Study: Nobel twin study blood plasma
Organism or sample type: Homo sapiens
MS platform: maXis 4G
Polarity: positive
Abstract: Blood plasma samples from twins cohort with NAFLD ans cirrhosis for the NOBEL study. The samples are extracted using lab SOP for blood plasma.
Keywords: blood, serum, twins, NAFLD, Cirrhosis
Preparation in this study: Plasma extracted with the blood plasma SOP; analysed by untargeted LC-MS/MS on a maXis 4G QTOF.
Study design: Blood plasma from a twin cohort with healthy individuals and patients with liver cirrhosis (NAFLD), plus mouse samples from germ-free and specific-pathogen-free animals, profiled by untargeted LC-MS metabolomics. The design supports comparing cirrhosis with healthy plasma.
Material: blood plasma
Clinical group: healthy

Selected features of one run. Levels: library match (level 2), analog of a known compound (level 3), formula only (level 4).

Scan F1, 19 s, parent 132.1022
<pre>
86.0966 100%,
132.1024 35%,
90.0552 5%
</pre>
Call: Ion C6H14NO2+, likely [M+H]+ of C6H13NO2; structure open. Estimated probability 0.99.
Possible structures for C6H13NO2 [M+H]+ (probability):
- 2-(propylamino)propanoic acid, CCCNC(C)C(=O)O 0.10
- Leucine, CC(C)CC(N)C(=O)O 0.09
- something else 0.81
Fragment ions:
- 86.0966: C5H12N+ (loss of CH2O2)
- 90.0552: C3H8NO2+ (loss of C3H6)
- 132.1024: C6H14NO2+ precursor

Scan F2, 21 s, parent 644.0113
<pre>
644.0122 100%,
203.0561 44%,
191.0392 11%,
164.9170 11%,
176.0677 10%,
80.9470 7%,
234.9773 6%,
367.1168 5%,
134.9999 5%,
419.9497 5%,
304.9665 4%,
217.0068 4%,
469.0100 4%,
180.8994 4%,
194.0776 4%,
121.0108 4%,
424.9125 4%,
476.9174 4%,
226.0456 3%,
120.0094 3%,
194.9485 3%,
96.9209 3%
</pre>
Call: No confident match or formula.

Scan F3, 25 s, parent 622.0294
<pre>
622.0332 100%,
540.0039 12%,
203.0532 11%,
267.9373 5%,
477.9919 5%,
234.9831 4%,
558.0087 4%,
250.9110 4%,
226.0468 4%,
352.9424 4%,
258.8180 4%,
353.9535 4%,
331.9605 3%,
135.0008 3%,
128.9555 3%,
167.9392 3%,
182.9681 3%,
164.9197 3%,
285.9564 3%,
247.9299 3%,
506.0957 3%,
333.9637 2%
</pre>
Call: Not annotated.

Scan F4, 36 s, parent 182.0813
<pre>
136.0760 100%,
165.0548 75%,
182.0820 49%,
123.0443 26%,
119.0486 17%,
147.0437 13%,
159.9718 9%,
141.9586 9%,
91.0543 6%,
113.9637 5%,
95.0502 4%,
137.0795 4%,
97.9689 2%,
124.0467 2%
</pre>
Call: Tyrosine, C9H11NO3, [M+H]+, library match (level 2). SMILES NC(Cc1ccc(O)cc1)C(=O)O.
Fragment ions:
- 91.0543: C7H7+ (loss of C2H5NO3)
- 95.0502: C6H7O+ (loss of C3H5NO2)
- 119.0486: C8H7O+ (loss of CH5NO2)
- 123.0443: C7H7O2+ (loss of C2H5NO)
- 136.0760: C8H10NO+ (loss of CH2O2)
- 147.0437: C9H7O2+ (loss of H2O + NH3)
- 165.0548: C9H9O3+ (loss of NH3)
- 182.0820: C9H12NO3+ precursor

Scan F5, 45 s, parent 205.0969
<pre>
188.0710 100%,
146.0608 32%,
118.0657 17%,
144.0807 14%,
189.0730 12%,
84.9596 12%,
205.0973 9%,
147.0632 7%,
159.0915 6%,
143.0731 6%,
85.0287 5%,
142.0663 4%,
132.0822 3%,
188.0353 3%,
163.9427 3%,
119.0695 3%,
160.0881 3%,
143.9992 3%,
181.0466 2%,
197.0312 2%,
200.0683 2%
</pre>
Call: C11H12N2O2, [M+H]+: Tryptophan or an isomer (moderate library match). c1cccc2[nH]cc(CC(N)C(=O)O)c12 The spectrum does not separate it from O=C(O)CNCc1c[nH]c2ccccc12.
Fragment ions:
- 118.0657: C8H8N+ (loss of C3H5NO2)
- 142.0663: C10H8N+ (loss of CH5NO2)
- 144.0807: C10H10N+ (loss of CH3NO2)
- 146.0608: C9H8NO+ (loss of C2H5NO)
- 159.0915: C10H11N2+ (loss of CH2O2)
- 188.0710: C11H10NO2+ (loss of NH3)
- 205.0973: C11H13N2O2+ precursor

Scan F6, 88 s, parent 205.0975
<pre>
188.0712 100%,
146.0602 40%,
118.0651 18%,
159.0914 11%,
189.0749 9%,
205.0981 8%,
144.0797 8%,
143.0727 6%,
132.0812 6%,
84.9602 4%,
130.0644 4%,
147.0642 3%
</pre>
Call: [M+H]+ of Tryptophan (C11H12N2O2); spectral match. NC(Cc1c[nH]c2ccccc12)C(=O)O Ambiguous: O=C(O)CNCc1c[nH]c2ccccc12 fits too.
Fragment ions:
- 118.0651: C8H8N+ (loss of C3H5NO2)
- 130.0644: C9H8N+ (loss of C2H5NO2)
- 132.0812: C9H10N+ (loss of C2H3NO2)
- 146.0602: C9H8NO+ (loss of C2H5NO)
- 159.0914: C10H11N2+ (loss of CH2O2)
- 188.0712: C11H10NO2+ (loss of NH3)
- 205.0981: C11H13N2O2+ precursor

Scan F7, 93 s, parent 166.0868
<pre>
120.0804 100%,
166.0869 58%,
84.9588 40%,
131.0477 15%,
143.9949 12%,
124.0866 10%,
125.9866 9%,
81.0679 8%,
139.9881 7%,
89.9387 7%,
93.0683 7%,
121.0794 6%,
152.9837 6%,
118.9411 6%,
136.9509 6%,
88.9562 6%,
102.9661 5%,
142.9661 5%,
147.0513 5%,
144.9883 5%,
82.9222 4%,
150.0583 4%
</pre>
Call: Ion C9H12NO2+, likely [M+H]+ of C9H11NO2; structure open. Estimated probability 0.91.
Fragment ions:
- 120.0804: C8H10N+ (loss of CH2O2)
- 166.0869: C9H12NO2+ precursor

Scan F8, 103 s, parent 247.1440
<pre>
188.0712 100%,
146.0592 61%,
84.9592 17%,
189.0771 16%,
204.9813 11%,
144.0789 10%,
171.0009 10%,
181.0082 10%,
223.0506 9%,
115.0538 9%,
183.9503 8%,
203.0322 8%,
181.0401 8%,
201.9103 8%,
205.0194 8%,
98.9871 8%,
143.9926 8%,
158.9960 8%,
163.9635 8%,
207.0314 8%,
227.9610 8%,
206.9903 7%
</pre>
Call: The ion is C14H19N2O2+. Estimated probability 0.97.
Fragment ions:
- 115.0538: C9H7+
- 146.0592: C9H8NO+
- 188.0712: C11H10NO2+ (loss of C3H9N)

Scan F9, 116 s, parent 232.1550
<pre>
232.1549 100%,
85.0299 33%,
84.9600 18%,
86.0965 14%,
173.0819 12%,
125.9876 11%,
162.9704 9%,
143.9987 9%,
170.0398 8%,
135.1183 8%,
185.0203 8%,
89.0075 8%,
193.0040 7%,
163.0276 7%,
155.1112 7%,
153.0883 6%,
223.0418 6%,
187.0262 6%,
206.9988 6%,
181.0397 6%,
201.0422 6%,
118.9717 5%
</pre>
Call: Lipid: CAR 4:0 (C11H21NO4, [M+H]+).
Fragment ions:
- 86.0965: C5H12N+
- 173.0819: C8H13O4+ (loss of C3H9N)
- 232.1549: C11H22NO4+ precursor

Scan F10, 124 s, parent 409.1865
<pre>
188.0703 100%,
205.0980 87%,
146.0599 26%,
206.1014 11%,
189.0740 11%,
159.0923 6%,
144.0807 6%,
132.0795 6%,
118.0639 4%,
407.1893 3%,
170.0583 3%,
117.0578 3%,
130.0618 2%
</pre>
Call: The ion is C22H25N4O4+. Likely class: Indoles and derivatives. Estimated probability 0.99.
Fragment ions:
- 144.0807: C10H10N+
- 146.0599: C9H8NO+
- 159.0923: C10H11N2+
- 188.0703: C11H10NO2+
- 205.0980: C11H13N2O2+

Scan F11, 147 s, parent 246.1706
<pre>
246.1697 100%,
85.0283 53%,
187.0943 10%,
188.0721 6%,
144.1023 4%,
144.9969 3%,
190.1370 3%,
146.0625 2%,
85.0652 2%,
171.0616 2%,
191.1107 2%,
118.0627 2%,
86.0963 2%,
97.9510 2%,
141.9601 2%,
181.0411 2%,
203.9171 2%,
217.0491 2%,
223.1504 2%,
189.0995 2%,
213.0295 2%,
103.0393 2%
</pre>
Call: The ion is C12H24NO4+. Estimated probability 0.98.
Fragment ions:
- 85.0283: C4H5O2+
- 85.0652: C5H9O+
- 144.1023: C7H14NO2+
- 246.1697: C12H24NO4+ precursor

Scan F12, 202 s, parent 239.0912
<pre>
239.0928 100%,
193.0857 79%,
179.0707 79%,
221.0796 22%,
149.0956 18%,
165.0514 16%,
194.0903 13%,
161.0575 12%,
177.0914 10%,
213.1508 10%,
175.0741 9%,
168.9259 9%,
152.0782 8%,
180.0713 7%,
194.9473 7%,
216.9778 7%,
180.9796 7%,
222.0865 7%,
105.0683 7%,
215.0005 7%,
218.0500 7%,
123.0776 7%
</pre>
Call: The ion is C12H15O5+. Estimated probability 1.00.
Fragment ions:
- 149.0956: C10H13O+ (loss of C2H2O4)
- 177.0914: C11H13O2+ (loss of CH2O3)
- 179.0707: C10H11O3+ (loss of C2H4O2)
- 193.0857: C11H13O3+ (loss of CH2O2)
- 239.0928: C12H15O5+ precursor

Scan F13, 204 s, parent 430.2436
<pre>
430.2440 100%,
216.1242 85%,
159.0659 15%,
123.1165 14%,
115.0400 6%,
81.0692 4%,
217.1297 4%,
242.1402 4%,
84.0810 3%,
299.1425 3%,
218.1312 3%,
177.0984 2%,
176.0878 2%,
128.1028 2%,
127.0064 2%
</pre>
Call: Ion C21H36NO8+, likely [M+H]+ of C21H35NO8; structure open. Likely class: Carboxylic acids and derivatives. Estimated probability 0.96.
Possible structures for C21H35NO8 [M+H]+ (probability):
- COC(=O)CCC(=O)OCCN1C(C)(C)CC(OC(=O)CCC(=O)OC)CC1(C)C 0.53
- something else 0.47
Fragment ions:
- 81.0692: C6H9+
- 115.0400: C5H7O3+
- 123.1165: C9H15+
- 159.0659: C7H11O4+
- 216.1242: C10H18NO4+
- 430.2440: C21H36NO8+ precursor

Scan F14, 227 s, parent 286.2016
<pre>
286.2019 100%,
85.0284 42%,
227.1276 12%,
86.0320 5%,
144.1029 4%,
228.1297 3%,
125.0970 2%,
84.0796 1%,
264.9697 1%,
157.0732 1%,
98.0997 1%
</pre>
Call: Lipid: CAR 8:1 (C15H27NO4, [M+H]+).
Fragment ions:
- 85.0284: C4H5O2+
- 125.0970: C8H13O+
- 144.1029: C7H14NO2+
- 227.1276: C12H19O4+ (loss of C3H9N)
- 286.2019: C15H28NO4+ precursor

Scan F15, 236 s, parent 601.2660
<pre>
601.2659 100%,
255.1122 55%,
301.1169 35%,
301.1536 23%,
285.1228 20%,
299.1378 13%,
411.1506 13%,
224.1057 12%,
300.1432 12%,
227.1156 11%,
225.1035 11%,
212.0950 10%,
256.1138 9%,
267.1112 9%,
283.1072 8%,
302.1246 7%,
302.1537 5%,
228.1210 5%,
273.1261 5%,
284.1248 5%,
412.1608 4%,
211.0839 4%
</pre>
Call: Ion C33H37N4O7+, likely [M+H]+ of C33H36N4O7; structure open. Estimated probability 0.94.
Fragment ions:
- 212.0950: C13H12N2O+•
- 224.1057: C13H12N4+•
- 227.1156: C11H17NO4+•
- 255.1122: C15H15N2O2+
- 267.1112: C13H17NO5+•
- 283.1072: C16H15N2O3+
- 284.1248: C12H18N3O5+
- 285.1228: C16H17N2O3+
- 299.1378: C14H21NO6+•
- 300.1432: C12H20N4O5+•
- 301.1169: C13H19NO7+•
- 302.1246: C13H20NO7+
- 302.1537: C21H20NO+
- 601.2659: C33H37N4O7+ precursor

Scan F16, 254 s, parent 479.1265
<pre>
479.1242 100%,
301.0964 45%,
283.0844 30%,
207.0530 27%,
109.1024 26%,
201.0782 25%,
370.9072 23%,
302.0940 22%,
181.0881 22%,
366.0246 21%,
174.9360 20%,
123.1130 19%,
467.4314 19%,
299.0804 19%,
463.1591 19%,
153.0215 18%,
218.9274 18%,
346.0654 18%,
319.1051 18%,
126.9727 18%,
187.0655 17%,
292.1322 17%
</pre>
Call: No confident match or formula.

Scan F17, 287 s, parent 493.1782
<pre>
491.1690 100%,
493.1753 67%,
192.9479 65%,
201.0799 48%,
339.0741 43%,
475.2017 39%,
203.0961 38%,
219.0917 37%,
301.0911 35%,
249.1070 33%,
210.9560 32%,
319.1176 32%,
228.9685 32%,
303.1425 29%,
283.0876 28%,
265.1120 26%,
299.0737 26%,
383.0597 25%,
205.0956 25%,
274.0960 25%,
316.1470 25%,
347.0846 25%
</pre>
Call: No annotation.

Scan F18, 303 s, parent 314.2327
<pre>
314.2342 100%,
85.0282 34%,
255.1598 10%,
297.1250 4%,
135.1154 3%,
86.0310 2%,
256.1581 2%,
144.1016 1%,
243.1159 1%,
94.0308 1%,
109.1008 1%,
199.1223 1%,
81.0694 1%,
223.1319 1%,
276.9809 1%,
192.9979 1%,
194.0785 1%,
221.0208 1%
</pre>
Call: CAR 10:1, C17H31NO4, [M+H]+; acylcarnitine by its class-specific fragments.
Fragment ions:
- 85.0282: C4H5O2+
- 144.1016: C7H14NO2+
- 255.1598: C14H23O4+ (loss of C3H9N)
- 314.2342: C17H32NO4+ precursor

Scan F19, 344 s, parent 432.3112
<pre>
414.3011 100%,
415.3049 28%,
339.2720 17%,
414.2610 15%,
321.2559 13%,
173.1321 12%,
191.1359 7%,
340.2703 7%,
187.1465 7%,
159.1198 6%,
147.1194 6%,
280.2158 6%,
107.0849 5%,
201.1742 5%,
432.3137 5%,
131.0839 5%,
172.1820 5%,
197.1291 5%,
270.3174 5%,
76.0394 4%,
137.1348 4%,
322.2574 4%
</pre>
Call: The ion is C26H42NO4+. Estimated probability 1.00.
Fragment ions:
- 76.0394: C2H6NO2+
- 107.0849: C8H11+
- 173.1321: C13H17+
- 414.3011: C26H40NO3+ (loss of H2O)
- 432.3137: C26H42NO4+ precursor

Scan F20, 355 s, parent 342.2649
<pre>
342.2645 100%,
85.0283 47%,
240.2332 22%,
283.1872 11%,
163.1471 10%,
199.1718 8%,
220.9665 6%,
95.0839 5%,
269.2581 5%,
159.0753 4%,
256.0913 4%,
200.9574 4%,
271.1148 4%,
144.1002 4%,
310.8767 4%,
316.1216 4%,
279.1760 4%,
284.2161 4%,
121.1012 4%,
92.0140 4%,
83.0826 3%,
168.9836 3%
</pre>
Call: The ion is C19H36NO4+. Estimated probability 0.96.
Fragment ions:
- 85.0283: C4H5O2+
- 121.1012: C9H13+
- 240.2332: C15H30NO+
- 342.2645: C19H36NO4+ precursor

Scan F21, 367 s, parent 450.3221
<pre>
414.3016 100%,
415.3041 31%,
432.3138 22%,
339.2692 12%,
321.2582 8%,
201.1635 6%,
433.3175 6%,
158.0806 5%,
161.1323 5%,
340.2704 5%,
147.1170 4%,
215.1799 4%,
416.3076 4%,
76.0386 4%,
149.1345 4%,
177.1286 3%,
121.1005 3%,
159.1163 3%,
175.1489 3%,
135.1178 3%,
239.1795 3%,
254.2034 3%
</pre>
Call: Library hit: Glycoursodeoxycholic acid; C26H43NO5; [M+H]+; CC(CCC(=O)NCC(=O)O)C1CCC2C3C(O)CC4CC(O)CCC4(C)C3CCC12C.
Fragment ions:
- 121.1005: C9H13+
- 135.1178: C10H15+
- 147.1170: C11H15+
- 158.0806: C7H12NO3+ (*C(C)CCC(=O)NCC(=O)O)
- 161.1323: C12H17+
- 175.1489: C13H19+
- 201.1635: C15H21+
- 215.1799: C16H23+
- 239.1795: C18H23+
- 321.2582: C24H33+
- 339.2692: C24H35O+
- 414.3016: C26H40NO3+ (loss of 2 H2O)

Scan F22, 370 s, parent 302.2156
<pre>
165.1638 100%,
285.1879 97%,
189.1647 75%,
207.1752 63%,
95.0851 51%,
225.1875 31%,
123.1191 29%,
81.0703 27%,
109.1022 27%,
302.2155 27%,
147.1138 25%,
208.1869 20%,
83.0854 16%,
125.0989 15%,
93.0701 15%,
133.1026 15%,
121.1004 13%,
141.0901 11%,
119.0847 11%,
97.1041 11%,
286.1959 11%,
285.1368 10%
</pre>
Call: The ion is C16H32NO2S+. Estimated probability 0.97.
Fragment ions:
- 81.0703: C6H9+
- 83.0854: C6H11+
- 93.0701: C7H9+
- 95.0851: C7H11+
- 109.1022: C8H13+
- 119.0847: C9H11+
- 121.1004: C9H13+
- 165.1638: C12H21+
- 189.1647: C14H21+
- 207.1752: C14H23O+ (loss of C2H9NOS)
- 285.1879: C16H29O2S+ (loss of NH3)
- 302.2155: C16H32NO2S+ precursor

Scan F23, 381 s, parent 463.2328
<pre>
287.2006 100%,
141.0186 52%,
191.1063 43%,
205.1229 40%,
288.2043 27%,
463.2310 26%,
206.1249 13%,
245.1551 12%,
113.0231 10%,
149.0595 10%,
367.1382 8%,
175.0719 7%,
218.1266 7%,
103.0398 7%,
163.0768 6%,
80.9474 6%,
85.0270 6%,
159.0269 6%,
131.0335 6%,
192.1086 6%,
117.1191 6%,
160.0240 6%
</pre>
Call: The ion is C25H35O8+. Estimated probability 0.97.
Fragment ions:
- 103.0398: C4H7O3+
- 113.0231: C5H5O3+
- 131.0335: C5H7O4+
- 141.0186: C6H5O4+
- 149.0595: C9H9O2+
- 191.1063: C12H15O2+
- 205.1229: C13H17O2+
- 287.2006: C19H27O2+
- 367.1382: C18H23O8+ (loss of C7H12)

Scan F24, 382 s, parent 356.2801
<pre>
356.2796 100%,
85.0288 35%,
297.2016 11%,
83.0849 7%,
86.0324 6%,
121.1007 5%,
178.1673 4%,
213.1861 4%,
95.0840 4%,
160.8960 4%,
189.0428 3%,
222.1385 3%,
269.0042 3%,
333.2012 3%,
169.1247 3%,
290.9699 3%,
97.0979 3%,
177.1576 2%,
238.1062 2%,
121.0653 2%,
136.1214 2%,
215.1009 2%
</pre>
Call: The ion is C20H38NO4+. Likely class: Fatty Acyls. Estimated probability 0.91.
Fragment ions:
- 83.0849: C6H11+
- 85.0288: C4H5O2+
- 121.0653: C8H9O+
- 121.1007: C9H13+
- 213.1861: C13H25O2+
- 356.2796: C20H38NO4+ precursor

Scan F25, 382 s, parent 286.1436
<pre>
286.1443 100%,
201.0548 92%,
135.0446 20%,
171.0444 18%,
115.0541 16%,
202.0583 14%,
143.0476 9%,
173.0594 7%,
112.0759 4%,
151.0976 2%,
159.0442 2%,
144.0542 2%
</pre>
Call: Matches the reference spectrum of Piperine. Formula C17H19NO3, ion [M+H]+, structure O=C(C=CC=Cc1ccc2c(c1)OCO2)N1CCCCC1.
Fragment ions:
- 112.0759: C6H10NO+ (*C(=O)N1CCCCC1)
- 115.0541: C9H7+
- 135.0446: C8H7O2+
- 159.0442: C10H7O2+
- 171.0444: C11H7O2+
- 173.0594: C11H9O2+ (*C=CC=Cc1ccc2c(c1)OCO2)
- 201.0548: C12H9O3+ (*C(=O)C=CC=Cc1ccc2c(c1)OCO2)
- 286.1443: C17H20NO3+ precursor
